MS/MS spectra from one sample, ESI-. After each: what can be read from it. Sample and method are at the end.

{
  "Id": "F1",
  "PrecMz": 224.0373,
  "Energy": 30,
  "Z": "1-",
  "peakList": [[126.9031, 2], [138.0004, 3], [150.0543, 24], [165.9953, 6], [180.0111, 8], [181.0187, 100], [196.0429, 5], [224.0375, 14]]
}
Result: Formula C10H11NO3S ([M-H]-), rings plus double bonds: 6. No structure assigned. tR 80 s.
Fragment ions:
  150.0543 C8H8NO2- (C2H2OS lost)
  165.9953 C7H4NO2S- (C3H6O lost)
  180.0111 C8H6NO2S- (C2H4O lost)
  181.0187 C8H7NO2S-•
  196.0429 C9H10NO2S- (CO lost)
  224.0375 C10H10NO3S- precursor

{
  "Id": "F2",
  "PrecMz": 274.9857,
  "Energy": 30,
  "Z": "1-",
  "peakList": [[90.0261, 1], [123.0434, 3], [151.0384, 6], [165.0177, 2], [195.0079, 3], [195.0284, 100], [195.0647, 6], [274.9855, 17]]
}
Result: Likely formula C9H8O8S ([M-H]-, ion C9H7O8S-). Estimated probability 1.00. tR 70 s.
Fragment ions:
  151.0384 C8H7O3-
  195.0284 C9H7O5- (SO3 lost)
  274.9855 C9H7O8S- precursor
Ranked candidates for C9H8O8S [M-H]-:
  3-[4-hydroxy-3-(sulfooxy)phenyl]-2-oxopropanoic acid, O=C(O)C(=O)Cc1ccc(O)c(OS(=O)(=O)O)c1 (0.13)
  3-(4,5-dihydroxy-2-sulfooxyphenyl)prop-2-enoic acid, O=C(O)C=Cc1cc(O)c(O)cc1OS(=O)(=O)O (0.03)
  none of these (0.84)

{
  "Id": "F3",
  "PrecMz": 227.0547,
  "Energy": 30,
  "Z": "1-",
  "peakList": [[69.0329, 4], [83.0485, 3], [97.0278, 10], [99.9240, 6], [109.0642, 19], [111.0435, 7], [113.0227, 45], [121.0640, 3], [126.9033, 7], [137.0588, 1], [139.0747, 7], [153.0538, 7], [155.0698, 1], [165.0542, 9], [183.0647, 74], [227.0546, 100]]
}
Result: The ion is C10H11O6-. Estimated probability 0.98. tR 81 s.
Fragment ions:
  69.0329 C4H5O-
  97.0278 C5H5O2-
  109.0642 C7H9O-
  111.0435 C6H7O2-
  113.0227 C5H5O3-
  139.0747 C8H11O2- (C2O4 lost)
  153.0538 C8H9O3- (C2H2O3 lost)
  165.0542 C9H9O3- (CH2O3 lost)
  183.0647 C9H11O4- (CO2 lost)
  227.0546 C10H11O6- precursor

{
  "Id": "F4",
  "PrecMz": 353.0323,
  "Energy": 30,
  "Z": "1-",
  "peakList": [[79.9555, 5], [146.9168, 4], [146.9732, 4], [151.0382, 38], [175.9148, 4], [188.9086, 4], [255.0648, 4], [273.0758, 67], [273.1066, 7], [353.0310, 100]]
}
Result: Likely formula C15H14O8S ([M-H]-, ion C15H13O8S-). Estimated probability 0.97. tR 76 s.
Fragment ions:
  151.0382 C8H7O3-
  255.0648 C15H11O4- (H2O4S lost)
  273.0758 C15H13O5- (SO3 lost)
  353.0310 C15H13O8S- precursor

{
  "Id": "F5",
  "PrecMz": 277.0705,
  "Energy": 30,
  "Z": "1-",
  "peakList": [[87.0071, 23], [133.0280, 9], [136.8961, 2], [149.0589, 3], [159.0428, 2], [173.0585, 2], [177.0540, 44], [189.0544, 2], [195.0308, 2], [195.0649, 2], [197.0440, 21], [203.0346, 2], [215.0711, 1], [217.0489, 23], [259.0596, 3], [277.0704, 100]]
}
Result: The ion is C14H13O6-. Estimated probability 0.99. tR 73 s.
Fragment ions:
  87.0071 C3H3O3-
  133.0280 C8H5O2-
  149.0589 C9H9O2-
  173.0585 C11H9O2-
  177.0540 C10H9O3-
  195.0649 C10H11O4- (C4H2O2 lost)
  197.0440 C9H9O5- (C5H4O lost)
  217.0489 C12H9O4- (C2H4O2 lost)
  259.0596 C14H11O5- (H2O lost)
  277.0704 C14H13O6- precursor

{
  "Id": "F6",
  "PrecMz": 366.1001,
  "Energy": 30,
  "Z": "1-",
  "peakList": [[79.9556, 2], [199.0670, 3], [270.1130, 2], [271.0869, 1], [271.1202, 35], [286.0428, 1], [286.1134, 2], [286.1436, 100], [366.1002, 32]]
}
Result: Likely formula C17H21NO6S ([M-H]-, ion C17H20NO6S-). Estimated probability 0.98. tR 76 s.
Fragment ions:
  271.1202 C16H17NO3-•
  286.1436 C17H20NO3- (SO3 lost)
  366.1002 C17H20NO6S- precursor

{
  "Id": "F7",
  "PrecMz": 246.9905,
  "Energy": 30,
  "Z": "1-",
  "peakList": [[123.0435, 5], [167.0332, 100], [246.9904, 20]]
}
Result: Likely formula C8H8O7S ([M-H]-, ion C8H7O7S-). Estimated probability 0.99. tR 77 s.
Fragment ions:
  123.0435 C7H7O2-
  167.0332 C8H7O4- (SO3 lost)
  246.9904 C8H7O7S- precursor
Ranked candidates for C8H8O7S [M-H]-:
  2-[4-hydroxy-3-(sulfooxy)phenyl]acetic acid, O=C(O)Cc1ccc(O)c(OS(=O)(=O)O)c1 (0.12)
  vanillic acid sulfateacid lactone, COc1cc(C(=O)O)ccc1OS(=O)(=O)O (0.07)
  4-methoxy-3-(sulfooxy)benzoic acid, COc1ccc(C(=O)O)cc1OS(=O)(=O)O (0.05)
  none of these (0.76)

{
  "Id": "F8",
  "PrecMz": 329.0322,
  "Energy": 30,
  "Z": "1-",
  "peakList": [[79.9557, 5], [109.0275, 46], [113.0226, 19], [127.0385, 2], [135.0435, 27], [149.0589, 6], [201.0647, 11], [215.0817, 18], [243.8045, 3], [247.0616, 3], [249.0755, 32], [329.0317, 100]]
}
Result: Likely formula C13H14O8S ([M-H]-, ion C13H13O8S-). Estimated probability 0.90. tR 76 s.
Fragment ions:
  109.0275 C6H5O2-
  113.0226 C5H5O3-
  127.0385 C6H7O3-
  135.0435 C8H7O2-
  149.0589 C9H9O2-
  249.0755 C13H13O5- (SO3 lost)
  329.0317 C13H13O8S- precursor

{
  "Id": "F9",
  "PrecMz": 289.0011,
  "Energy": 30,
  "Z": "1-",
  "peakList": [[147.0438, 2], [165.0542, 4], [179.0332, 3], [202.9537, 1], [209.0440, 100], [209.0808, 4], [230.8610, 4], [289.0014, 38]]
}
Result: Likely formula C10H10O8S ([M-H]-, ion C10H9O8S-). Estimated probability 0.99. tR 68 s.
Fragment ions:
  165.0542 C9H9O3-
  209.0440 C10H9O5- (SO3 lost)
  289.0014 C10H9O8S- precursor

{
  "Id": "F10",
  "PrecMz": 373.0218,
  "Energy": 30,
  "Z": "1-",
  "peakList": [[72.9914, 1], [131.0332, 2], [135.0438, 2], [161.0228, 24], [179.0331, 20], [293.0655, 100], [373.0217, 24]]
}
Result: Likely formula C14H14O10S ([M-H]-, ion C14H13O10S-). Class: Cinnamic acids and derivatives. Estimated probability 0.99. tR 72 s.
Fragment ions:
  161.0228 C9H5O3-
  179.0331 C9H7O4-
  293.0655 C14H13O7- (SO3 lost)
  373.0217 C14H13O10S- precursor

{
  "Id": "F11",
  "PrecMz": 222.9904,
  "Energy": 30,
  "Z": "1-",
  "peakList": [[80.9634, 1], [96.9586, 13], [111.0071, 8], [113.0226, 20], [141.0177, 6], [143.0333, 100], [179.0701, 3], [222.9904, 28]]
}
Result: Best ion formula, uncertain: C6H7O7S-. Estimated probability 0.64. tR 74 s.
Fragment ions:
  96.9586 HO4S-
  111.0071 C5H3O3-
  113.0226 C5H5O3-
  141.0177 C6H5O4- (H2O3S lost)
  143.0333 C6H7O4- (SO3 lost)
  222.9904 C6H7O7S- precursor

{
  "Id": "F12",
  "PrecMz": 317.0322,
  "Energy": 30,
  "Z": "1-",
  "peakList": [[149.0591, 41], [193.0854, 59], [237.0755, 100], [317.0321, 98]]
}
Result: Likely formula C12H14O8S ([M-H]-, ion C12H13O8S-). Estimated probability 0.99. tR 71 s.
Fragment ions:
  149.0591 C9H9O2-
  193.0854 C11H13O3-
  237.0755 C12H13O5- (SO3 lost)
  317.0321 C12H13O8S- precursor

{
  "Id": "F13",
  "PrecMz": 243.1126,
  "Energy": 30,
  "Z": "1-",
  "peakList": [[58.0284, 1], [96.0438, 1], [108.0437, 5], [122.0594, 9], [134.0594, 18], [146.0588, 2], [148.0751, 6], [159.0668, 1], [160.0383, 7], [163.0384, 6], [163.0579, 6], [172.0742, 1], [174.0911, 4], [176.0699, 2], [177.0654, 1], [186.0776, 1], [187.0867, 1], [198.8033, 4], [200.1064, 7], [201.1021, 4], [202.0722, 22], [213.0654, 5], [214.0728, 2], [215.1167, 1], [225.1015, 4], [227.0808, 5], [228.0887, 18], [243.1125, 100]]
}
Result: The ion is C14H15N2O2-. Estimated probability 0.99. tR 67 s.
Fragment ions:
  58.0284 C2H4NO-
  96.0438 C5H6NO-
  108.0437 C6H6NO-
  122.0594 C7H8NO-
  134.0594 C8H8NO-
  146.0588 C9H8NO- (C5H7NO lost)
  148.0751 C9H10NO- (C5H5NO lost)
  160.0383 C9H6NO2- (C5H9N lost)
  172.0742 C11H10NO- (C3H5NO lost)
  174.0911 C11H12NO- (C3H3NO lost)
  176.0699 C10H10NO2- (C4H5N lost)
  177.0654 C9H9N2O2- (C5H6 lost)
  187.0867 C11H11N2O- (C3H4O lost)
  200.1064 C13H14NO- (HNCO lost)
  201.1021 C12H13N2O- (C2H2O lost)
  202.0722 C11H10N2O2-•
  213.0654 C12H9N2O2- (C2H6 lost)
  215.1167 C13H15N2O- (CO lost)
  225.1015 C14H13N2O- (H2O lost)
  227.0808 C13H11N2O2- (CH4 lost)
  228.0887 C13H12N2O2-•
  243.1125 C14H15N2O2- precursor

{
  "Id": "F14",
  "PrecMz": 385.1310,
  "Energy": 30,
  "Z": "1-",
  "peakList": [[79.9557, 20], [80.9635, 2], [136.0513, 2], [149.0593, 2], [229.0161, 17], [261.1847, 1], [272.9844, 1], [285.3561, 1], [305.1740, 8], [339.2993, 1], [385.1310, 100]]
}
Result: Likely formula C18H26O7S ([M-H]-, ion C18H25O7S-). Estimated probability 0.99. tR 80 s.
Fragment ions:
  80.9635 HO3S-
  136.0513 C8H8O2-•
  149.0593 C9H9O2-
  229.0161 C9H9O5S-
  261.1847 C17H25O2-
  305.1740 C18H25O4- (SO3 lost)
  385.1310 C18H25O7S- precursor
Ranked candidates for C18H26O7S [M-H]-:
  Cc1c(OS(=O)(=O)O)cc2c(c1C)OC(C)(CCCC(C)C(=O)O)CC2 (in silico) (0.20)
  none of these (0.80)

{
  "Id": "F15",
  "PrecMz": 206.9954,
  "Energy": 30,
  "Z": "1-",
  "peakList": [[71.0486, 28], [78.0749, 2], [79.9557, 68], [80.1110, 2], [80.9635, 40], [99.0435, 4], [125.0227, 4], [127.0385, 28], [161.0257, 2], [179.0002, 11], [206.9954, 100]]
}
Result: Likely formula C6H8O6S ([M-H]-, ion C6H7O6S-). Estimated probability 0.99. tR 83 s.
Fragment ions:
  71.0486 C4H7O-
  80.9635 HO3S-
  99.0435 C5H7O2-
  125.0227 C6H5O3- (H2O3S lost)
  127.0385 C6H7O3- (SO3 lost)
  179.0002 C5H7O5S- (CO lost)
  206.9954 C6H7O6S- precursor
Ranked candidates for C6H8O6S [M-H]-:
  furaneol sulfate, CC1=C(OS(=O)(=O)O)C(=O)C(C)O1 (0.34)
  4.5-Dimethyl-3-hydroxy-2,5-dihydrofuran-2-one sulfate, CC1=C(OS(=O)(=O)O)C(=O)OC1C (0.05)
  none of these (0.61)

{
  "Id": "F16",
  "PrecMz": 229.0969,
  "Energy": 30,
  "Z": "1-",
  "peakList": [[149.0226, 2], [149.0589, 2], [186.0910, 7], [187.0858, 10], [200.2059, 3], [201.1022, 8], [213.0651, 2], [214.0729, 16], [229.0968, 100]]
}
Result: Likely formula C13H14N2O2 ([M-H]-, ion C13H13N2O2-). Estimated probability 0.96. tR 68 s.
Fragment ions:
  149.0589 C9H9O2- (C4H4N2 lost)
  186.0910 C12H12NO- (HNCO lost)
  187.0858 C11H11N2O- (C2H2O lost)
  201.1022 C12H13N2O- (CO lost)
  213.0651 C12H9N2O2- (CH4 lost)
  214.0729 C12H10N2O2-•
  229.0968 C13H13N2O2- precursor
Ranked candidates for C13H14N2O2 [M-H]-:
  6-(aziridin-1-yl)-2,3,5-trimethyl-1H-indole-4,7-dione, CC1=C(N2CC2)C(=O)c2[nH]c(C)c(C)c2C1=O (0.26)
  Cc1c2c(cc3c1NC(=O)CC3)CCC(=O)N2 (0.07)
  CC1=C(C)C(=O)C(Cc2ncc[nH]2)=C(C)C1=O (0.06)
  5-(aziridin-1-yl)-2,3,6-trimethyl-1H-indole-4,7-dione, CC1=C(N2CC2)C(=O)c2c([nH]c(C)c2C)C1=O (0.04)
  CC1C(=O)Nc2cc3c(cc21)C(C)(C)C(=O)N3 (0.03)
  none of these (0.54)

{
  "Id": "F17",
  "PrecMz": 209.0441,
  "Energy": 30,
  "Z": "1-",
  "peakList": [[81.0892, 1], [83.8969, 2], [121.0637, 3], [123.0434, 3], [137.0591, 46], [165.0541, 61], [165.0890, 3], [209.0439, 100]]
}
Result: Likely formula C10H10O5 ([M-H]-, ion C10H9O5-). Estimated probability 0.86. tR 79 s.
Fragment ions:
  123.0434 C7H7O2- (C3H2O3 lost)
  137.0591 C8H9O2- (C2O3 lost)
  165.0541 C9H9O3- (CO2 lost)
  209.0439 C10H9O5- precursor

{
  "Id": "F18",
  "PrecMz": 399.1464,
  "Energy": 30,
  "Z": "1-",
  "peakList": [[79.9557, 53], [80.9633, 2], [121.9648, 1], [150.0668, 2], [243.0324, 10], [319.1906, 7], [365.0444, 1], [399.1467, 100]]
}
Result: Likely formula C19H28O7S ([M-H]-, ion C19H27O7S-). Estimated probability 0.98. tR 80 s.
Fragment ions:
  243.0324 C10H11O5S-
  399.1467 C19H27O7S- precursor
Ranked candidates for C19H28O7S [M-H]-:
  Cc1c(C)c2c(c(C)c1OS(=O)(=O)O)CCC(C)(CCCC(C)C(=O)O)O2 (in silico) (0.23)
  none of these (0.77)

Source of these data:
Organism or sample type: Homo sapiens
Instrument: Thermo Q Exactive Plus Orbitrap
Preparation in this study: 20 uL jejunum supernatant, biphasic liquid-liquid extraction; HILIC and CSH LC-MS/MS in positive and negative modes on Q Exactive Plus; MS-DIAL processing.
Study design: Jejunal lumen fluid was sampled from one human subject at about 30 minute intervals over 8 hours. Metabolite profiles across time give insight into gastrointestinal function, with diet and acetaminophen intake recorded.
Sample metadata: method: HILIC, negative mode; material: jejunum lumen supernatant; time: time point 10; factor: Time point 10
Data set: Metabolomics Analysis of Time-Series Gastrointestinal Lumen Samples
